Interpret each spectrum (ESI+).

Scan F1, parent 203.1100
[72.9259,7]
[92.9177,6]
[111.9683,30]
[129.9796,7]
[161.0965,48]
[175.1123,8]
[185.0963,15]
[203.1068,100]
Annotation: No annotation. Eluted at 6.5 min.

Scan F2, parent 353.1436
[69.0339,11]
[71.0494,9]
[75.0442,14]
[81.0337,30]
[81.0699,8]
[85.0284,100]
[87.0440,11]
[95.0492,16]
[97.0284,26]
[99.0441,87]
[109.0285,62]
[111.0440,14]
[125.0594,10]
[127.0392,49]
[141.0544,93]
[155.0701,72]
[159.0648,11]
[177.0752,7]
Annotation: Main product ions: 141.0544 C7H9O3+, 85.0284 C4H5O2+. Composition C14H25O10+; not identified further. Confidence 0.94. Eluted at 5.1 min.

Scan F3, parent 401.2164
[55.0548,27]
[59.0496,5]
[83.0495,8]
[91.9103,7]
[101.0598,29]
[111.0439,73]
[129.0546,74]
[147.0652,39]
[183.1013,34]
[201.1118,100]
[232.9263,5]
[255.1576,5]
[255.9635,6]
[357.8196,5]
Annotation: Fragments: 201.1118 C10H17O4+, 129.0546 C6H9O3+, 111.0439 C6H7O2+. Composition C20H33O8+; not identified further. Likely class: Carboxylic acids and derivatives. Confidence 1.00. Eluted at 5.4 min.

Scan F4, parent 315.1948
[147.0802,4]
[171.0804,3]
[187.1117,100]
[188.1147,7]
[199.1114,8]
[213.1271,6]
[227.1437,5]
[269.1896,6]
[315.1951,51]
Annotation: Main product ions: 269.1896 C19H25O+, 227.1437 C16H19O+, 213.1271 C15H17O+, 199.1114 C14H15O+, 187.1117 C13H15O+, 147.0802 C10H11O+. Putatively 1,4a-dimethyl-9-oxo-7-propan-2-yl-3,4,10,10a-tetrahydro-2H-phenanthrene-1-carboxylic acid (C20H26O3, [M+H]+): CC(C)c1ccc2c(c1)C(=O)CC1C(C)(C(=O)O)CCCC21C. Eluted at 6.1 min.

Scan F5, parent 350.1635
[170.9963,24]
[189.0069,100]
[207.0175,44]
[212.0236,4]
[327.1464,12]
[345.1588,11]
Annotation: No confident match or formula. Eluted at 6.0 min.

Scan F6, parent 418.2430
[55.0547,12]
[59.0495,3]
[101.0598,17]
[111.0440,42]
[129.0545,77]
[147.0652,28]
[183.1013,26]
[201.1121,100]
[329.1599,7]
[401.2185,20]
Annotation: Peaks explained: 201.1121 C10H17O4+, 147.0652 C6H11O4+, 129.0545 C6H9O3+, 111.0440 C6H7O2+. Tentative: (AA-BD)2 cylic (C20H32O8, [M+NH4]+), O=C1CCCCC(=O)OCCCCOC(=O)CCCCC(=O)OCCCCO1, or a close isomer. Eluted at 5.4 min.

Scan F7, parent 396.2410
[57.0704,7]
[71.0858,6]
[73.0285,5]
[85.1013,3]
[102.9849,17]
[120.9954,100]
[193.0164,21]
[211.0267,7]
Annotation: Fragments: 211.0267 C6H11O6S+, 193.0164 C6H9O5S+, 120.9954 C3H5O3S+, 102.9849 C3H3O2S+, 71.0858 C5H11+, 57.0704 C4H9+. Ion C18H38NO6S+, likely [M+NH4]+ of C18H34O6S; structure open. Likely class: Carboxylic acids and derivatives. Confidence 0.96. Eluted at 7.0 min.
Structure candidates for C18H34O6S [M+NH4]+, most likely first: CCCCCCCCCCCCOC(=O)CCS(=O)(=O)CCC(=O)O (in silico): 17%; none of these: 83%

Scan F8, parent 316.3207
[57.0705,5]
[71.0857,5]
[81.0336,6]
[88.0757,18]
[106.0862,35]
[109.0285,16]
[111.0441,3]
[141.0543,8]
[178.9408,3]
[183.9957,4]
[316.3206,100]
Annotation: Peaks explained: 71.0857 C5H11+, 57.0705 C4H9+. Composition C19H42NO2+; not identified further. Confidence 0.98. Eluted at 6.0 min.

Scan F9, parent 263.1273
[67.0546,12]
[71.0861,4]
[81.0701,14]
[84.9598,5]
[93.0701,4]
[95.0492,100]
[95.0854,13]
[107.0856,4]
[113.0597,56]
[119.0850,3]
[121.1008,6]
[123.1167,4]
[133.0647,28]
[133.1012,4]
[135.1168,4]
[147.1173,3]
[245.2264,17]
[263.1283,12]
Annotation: Peaks explained: 113.0597 C6H9O2+, 95.0492 C6H7O+. Composition C15H19O4+; not identified further. Confidence 1.00. Eluted at 5.8 min.

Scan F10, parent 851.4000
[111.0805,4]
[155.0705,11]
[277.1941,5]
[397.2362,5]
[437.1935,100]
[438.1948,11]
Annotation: Peaks explained: 437.1935 C24H30NaO6+, 277.1941 C21H25+, 155.0705 C8H11O3+, 111.0805 C7H11O+. Composition C48H60NaO12+; not identified further. Likely class: Steroids and steroid derivatives. Confidence 0.92. Eluted at 5.6 min.

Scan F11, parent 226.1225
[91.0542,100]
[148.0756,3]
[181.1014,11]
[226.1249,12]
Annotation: Fragment formulas: 181.1014 C14H13+, 91.0542 C7H7+. Composition C15H16NO+; not identified further. Confidence 1.00. Eluted at 5.1 min.

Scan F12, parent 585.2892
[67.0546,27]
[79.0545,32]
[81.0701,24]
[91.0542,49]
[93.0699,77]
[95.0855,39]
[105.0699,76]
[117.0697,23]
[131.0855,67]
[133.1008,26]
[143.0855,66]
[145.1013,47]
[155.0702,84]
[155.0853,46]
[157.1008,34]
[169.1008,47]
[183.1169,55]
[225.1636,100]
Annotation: Peaks explained: 225.1636 C17H21+, 155.0702 C8H11O3+. Composition C29H45O12+; not identified further. Confidence 1.00. Eluted at 5.0 min.
Structure candidates for C29H44O12 [M+H]+, most likely first: Ouabain, CC1OC(OC2CC(O)C3(CO)C4C(O)CC5(C)C(C6=CC(=O)OC6)CCC5(O)C4CCC3(O)C2)C(O)C(O)C1O: 17%; none of these: 83%

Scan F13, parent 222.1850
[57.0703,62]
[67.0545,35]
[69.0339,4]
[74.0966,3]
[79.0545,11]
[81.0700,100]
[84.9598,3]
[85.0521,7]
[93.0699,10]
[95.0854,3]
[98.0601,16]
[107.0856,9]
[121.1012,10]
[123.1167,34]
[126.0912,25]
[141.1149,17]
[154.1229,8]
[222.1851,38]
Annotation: Peaks explained: 123.1167 C9H15+, 81.0700 C6H9+, 67.0545 C5H7+, 57.0703 C4H9+. Ion C14H24NO+, likely [M+H]+ of C14H23NO; structure open. Confidence 0.85. Eluted at 5.5 min.

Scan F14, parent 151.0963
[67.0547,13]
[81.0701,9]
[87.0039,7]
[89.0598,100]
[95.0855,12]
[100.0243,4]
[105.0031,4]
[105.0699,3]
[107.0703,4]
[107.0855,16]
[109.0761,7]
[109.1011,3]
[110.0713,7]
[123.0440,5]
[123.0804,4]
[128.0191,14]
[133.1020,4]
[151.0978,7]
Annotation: Ion C6H15O4+, likely [M+H]+ of C6H14O4; structure open. Likely class: Organooxygen compounds. Confidence 0.95. Eluted at 6.0 min.
Structure candidates for C6H14O4 [M+H]+, most likely first: Triethylene glycol, OCCOCCOCCO: 58%; none of these: 42%

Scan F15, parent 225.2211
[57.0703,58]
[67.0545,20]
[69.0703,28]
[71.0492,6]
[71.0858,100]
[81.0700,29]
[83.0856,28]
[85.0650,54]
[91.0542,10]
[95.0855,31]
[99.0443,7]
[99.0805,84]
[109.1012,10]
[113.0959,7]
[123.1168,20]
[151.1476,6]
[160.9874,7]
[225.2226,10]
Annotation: Fragments: 99.0805 C6H11O+, 71.0858 C5H11+, 57.0703 C4H9+. Composition C15H29O+; not identified further. Confidence 1.00. Eluted at 6.4 min.

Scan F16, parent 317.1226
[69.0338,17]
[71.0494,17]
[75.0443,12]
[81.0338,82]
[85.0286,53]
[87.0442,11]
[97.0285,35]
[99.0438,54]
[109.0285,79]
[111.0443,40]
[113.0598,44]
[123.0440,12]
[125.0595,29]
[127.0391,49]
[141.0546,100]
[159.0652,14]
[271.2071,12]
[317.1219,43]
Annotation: Fragment formulas: 141.0546 C7H9O3+, 127.0391 C6H7O3+, 109.0285 C6H5O2+, 99.0438 C5H7O2+, 85.0286 C4H5O2+, 81.0338 C5H5O+. Best ion formula, uncertain: C14H21O8+. Confidence 0.81. Eluted at 5.4 min.

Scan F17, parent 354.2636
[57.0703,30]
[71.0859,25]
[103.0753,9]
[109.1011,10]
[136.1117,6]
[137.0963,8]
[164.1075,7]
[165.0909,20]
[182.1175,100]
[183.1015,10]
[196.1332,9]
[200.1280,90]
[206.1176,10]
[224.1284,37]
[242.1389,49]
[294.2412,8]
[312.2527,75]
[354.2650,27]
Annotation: Assigned ions: 312.2527 C18H34NO3+, 242.1389 C12H20NO4+, 224.1284 C12H18NO3+, 200.1280 C10H18NO3+, 182.1175 C10H16NO2+, 57.0703 C4H9+. Composition C20H36NO4+; not identified further. Confidence 1.00. Eluted at 6.4 min.

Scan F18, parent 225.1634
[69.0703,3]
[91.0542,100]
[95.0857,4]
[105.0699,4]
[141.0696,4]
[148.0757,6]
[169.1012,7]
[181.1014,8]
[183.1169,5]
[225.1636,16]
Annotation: Composition C17H21+; not identified further. Confidence 0.96. Eluted at 5.0 min.

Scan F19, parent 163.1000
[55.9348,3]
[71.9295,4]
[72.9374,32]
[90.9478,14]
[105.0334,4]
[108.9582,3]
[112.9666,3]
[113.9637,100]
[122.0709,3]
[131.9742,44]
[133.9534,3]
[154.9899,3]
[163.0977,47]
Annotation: No annotation. Eluted at 7.5 min.

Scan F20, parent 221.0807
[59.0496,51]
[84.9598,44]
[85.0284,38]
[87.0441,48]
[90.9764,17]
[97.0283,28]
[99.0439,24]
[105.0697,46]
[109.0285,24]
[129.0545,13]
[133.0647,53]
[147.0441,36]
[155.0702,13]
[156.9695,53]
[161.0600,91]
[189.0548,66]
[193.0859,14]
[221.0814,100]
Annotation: Main product ions: 189.0548 C11H9O3+, 161.0600 C10H9O2+, 133.0647 C9H9O+, 105.0697 C8H9+, 87.0441 C4H7O2+, 59.0496 C3H7O+. Composition C12H13O4+; not identified further. Confidence 1.00. Eluted at 5.3 min.

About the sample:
Sample origin: Homo sapiens
Instrument: Q Exactive
Preparation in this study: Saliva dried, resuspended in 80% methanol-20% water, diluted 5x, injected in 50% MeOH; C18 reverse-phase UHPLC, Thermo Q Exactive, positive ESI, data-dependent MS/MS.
Material: saliva
Extract: 80% methanol
Time: 19:00 h
Dataset: SEED - Saliva Dataset
